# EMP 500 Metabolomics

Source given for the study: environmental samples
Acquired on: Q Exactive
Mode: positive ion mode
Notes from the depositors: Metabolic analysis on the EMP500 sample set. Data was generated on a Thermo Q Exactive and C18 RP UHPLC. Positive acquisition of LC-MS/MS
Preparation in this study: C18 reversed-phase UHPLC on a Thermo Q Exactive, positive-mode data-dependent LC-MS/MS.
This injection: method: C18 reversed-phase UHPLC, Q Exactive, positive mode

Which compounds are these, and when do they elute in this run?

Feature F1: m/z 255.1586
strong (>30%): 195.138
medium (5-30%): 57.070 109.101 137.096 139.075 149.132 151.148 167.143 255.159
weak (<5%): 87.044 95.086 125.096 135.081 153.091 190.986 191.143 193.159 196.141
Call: Composition C14H23O4+; not identified further. (p = 0.99). Elutes at 202 s.

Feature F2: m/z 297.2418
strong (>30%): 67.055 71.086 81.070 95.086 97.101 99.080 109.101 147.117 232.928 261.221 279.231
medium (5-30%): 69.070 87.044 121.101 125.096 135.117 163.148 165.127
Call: Composition C18H33O3+; not identified further. (p = 1.00). Elutes at 210 s.

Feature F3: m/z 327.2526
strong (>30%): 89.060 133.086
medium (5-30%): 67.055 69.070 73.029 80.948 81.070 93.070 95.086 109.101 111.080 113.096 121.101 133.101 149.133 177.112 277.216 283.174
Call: C19H35O4+; most likely C19H34O4 as [M+H]+. No structure assigned. (p = 0.92). Elutes at 214 s.

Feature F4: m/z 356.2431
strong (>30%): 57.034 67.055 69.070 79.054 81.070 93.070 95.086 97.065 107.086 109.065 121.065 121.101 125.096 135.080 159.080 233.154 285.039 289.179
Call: C19H34NO5+; most likely C19H30O5 as [M+NH4]+. No structure assigned. (p = 0.99). Elutes at 239 s.

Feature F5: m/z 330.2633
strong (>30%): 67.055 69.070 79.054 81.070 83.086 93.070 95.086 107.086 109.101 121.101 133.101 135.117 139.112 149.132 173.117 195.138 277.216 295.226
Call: C18H36NO4+; most likely C18H32O4 as [M+NH4]+. No structure assigned. (p = 0.99). Elutes at 234 s.

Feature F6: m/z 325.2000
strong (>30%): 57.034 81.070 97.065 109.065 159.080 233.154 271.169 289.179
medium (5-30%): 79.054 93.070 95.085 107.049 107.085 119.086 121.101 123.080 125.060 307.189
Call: Composition C18H29O5+; not identified further. (p = 0.99). Elutes at 205 s.

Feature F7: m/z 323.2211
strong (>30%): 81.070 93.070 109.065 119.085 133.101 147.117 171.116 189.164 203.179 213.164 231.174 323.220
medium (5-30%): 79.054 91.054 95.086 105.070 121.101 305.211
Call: Composition C19H31O4+; not identified further. (p = 1.00). Elutes at 222 s.

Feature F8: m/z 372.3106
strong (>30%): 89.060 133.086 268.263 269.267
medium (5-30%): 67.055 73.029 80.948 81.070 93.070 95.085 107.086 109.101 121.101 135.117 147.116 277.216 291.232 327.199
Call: Composition C21H42NO4+; not identified further. (p = 0.98). Elutes at 229 s.

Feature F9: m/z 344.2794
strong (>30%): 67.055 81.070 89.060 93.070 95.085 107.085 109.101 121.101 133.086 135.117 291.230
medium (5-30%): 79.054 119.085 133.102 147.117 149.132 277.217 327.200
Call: C19H38NO4+; most likely C19H34O4 as [M+NH4]+. No structure assigned. Likely class: Fatty Acyls. (p = 0.91). Elutes at 231 s.

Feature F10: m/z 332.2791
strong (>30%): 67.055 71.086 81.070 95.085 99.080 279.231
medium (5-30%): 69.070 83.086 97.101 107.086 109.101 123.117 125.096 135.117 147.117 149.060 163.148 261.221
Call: C18H38NO4+; most likely C18H34O4 as [M+NH4]+. No structure assigned. (p = 0.95). Elutes at 225 s.

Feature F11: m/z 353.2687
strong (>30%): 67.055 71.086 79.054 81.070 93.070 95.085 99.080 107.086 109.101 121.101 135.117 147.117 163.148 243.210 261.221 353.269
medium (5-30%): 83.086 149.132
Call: Composition C21H37O4+; not identified further. (p = 1.00). Elutes at 210 s.

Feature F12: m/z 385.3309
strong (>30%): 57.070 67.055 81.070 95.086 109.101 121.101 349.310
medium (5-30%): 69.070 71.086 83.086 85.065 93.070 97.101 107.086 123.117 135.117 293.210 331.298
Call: Level 3: related to MG 24:1, with -C4H8 (-56.0626 Da). (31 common, 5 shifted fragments) Likely C23H44O4, observed as [M+H]+. Most simply C4H8 fewer (shorter chain), position undetermined. The link is tentative. Elutes at 231 s.

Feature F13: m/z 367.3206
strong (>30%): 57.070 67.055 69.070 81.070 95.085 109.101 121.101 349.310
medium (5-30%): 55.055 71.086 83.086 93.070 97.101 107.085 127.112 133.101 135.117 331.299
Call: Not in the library, but it fragments like FA 22:1 offset by +27.9949 = +CO. 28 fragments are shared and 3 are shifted. That gives C23H42O3 ([M+H]+). The formula is firmer than the structure. Elutes at 229 s.

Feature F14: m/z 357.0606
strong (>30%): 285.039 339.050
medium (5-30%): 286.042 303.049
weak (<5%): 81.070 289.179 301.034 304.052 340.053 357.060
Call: Composition C18H13O8+; not identified further. (p = 1.00). Elutes at 215 s.

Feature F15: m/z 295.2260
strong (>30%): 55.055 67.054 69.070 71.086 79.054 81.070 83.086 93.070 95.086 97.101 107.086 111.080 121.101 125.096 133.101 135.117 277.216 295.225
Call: Composition C18H31O3+; not identified further. (p = 1.00). Elutes at 234 s.

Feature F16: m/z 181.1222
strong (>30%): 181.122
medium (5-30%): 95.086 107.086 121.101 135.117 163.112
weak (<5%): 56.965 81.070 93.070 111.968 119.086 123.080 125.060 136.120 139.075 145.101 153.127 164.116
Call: Putatively Dihydroactinidiolide (C11H16O2, [M+H]+): CC1(C)CCCC2(C)OC(=O)C=C12. Belongs to Benzofurans. Elutes at 190 s.

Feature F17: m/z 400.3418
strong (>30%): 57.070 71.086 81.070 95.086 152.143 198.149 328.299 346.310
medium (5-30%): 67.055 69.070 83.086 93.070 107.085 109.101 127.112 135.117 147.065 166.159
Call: Composition C23H46NO4+; not identified further. (p = 0.97). Elutes at 231 s.

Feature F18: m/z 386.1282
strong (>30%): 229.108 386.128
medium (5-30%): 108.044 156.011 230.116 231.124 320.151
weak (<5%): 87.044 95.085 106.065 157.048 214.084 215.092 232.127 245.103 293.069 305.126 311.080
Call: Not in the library, but it fragments like Sulfapyrazole (Cc1cc(NS(=O)(=O)c2ccc(N)cc2)n(-c2ccccc2)n1) offset by +57.0215 = +C2H3NO. 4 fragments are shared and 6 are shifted. Likely C18H19N5O3S, observed as [M+H]+. The link is tentative. Elutes at 216 s.

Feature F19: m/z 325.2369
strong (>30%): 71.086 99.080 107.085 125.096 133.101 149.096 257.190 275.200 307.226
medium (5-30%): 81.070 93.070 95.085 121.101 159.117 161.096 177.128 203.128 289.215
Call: C19H33O4+; most likely C19H32O4 as [M+H]+. No structure assigned. (p = 0.77). Elutes at 238 s.

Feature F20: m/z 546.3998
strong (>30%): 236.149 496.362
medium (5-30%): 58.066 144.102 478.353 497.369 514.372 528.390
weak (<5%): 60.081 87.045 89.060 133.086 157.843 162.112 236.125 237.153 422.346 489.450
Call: Best formula C29H55NO8 as [M+H]+; not identified further. Elutes at 199 s.

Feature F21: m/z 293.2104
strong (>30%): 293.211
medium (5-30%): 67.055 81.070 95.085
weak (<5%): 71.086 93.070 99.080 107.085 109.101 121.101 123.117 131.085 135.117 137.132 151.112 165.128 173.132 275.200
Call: Composition C18H29O3+; not identified further. Likely class: Fatty Acyls. May be an in-source fragment. (p = 1.00). Elutes at 243 s.

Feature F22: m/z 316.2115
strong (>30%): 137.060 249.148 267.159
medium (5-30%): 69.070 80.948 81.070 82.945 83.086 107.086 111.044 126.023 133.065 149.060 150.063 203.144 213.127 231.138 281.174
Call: C16H30NO5+; most likely C16H26O5 as [M+NH4]+. No structure assigned. (p = 0.95). Elutes at 218 s.
Ranked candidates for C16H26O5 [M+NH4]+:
9-(2-methoxy-3,4-dimethyl-5-oxofuran-2-yl)nonanoic acid, COC1(CCCCCCCCC(=O)O)OC(=O)C(C)=C1C (in silico) 0.10
other 0.90

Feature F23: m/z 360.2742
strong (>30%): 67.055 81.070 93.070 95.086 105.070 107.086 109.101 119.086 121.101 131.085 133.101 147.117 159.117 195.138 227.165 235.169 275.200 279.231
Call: C19H38NO5+; most likely C19H34O5 as [M+NH4]+. No structure assigned. (p = 0.97). Elutes at 206 s.

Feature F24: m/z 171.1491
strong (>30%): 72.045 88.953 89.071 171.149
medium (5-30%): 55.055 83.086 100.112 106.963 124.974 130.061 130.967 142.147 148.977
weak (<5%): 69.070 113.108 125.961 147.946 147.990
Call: C9H19N2O+; most likely C9H18N2O as [M+H]+. No structure assigned. (p = 0.90). Elutes at 216 s.
Ranked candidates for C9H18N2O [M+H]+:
3-Cyclohexyl-1,1-dimethylurea, CN(C)C(=O)NC1CCCCC1 0.33
1-Cyclohexyl-3-ethylurea, CCNC(=O)NC1CCCCC1 0.04
other 0.63

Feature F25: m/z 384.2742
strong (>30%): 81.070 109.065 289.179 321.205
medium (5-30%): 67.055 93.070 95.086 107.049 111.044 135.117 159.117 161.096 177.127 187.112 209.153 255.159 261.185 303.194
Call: C21H38NO5+; most likely C21H34O5 as [M+NH4]+. No structure assigned. (p = 0.92). Elutes at 239 s.

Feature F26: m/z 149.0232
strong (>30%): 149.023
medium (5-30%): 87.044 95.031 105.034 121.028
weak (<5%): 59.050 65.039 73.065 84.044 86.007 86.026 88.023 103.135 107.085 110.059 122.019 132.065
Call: Composition C8H5O3+; not identified further. May be an in-source fragment. (p = 0.99). Elutes at 212 s.

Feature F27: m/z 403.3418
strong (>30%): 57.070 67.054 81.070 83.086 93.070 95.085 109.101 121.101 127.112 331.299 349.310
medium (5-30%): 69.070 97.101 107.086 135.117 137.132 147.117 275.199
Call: C23H47O5+; most likely C23H46O5 as [M+H]+. No structure assigned. Likely class: Fatty Acyls. (p = 0.96). Elutes at 223 s.

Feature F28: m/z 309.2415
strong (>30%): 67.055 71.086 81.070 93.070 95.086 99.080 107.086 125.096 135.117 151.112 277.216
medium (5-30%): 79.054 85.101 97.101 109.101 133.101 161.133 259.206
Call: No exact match. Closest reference: FA 18:3;O ([M+H]+ 295.2268), shifted by +14.0157 (+CH2). 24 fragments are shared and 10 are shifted. So [M+H]+ of C19H32O3. Reads as one more CH2 (methylated form or homolog). The link is tentative. Elutes at 213 s.
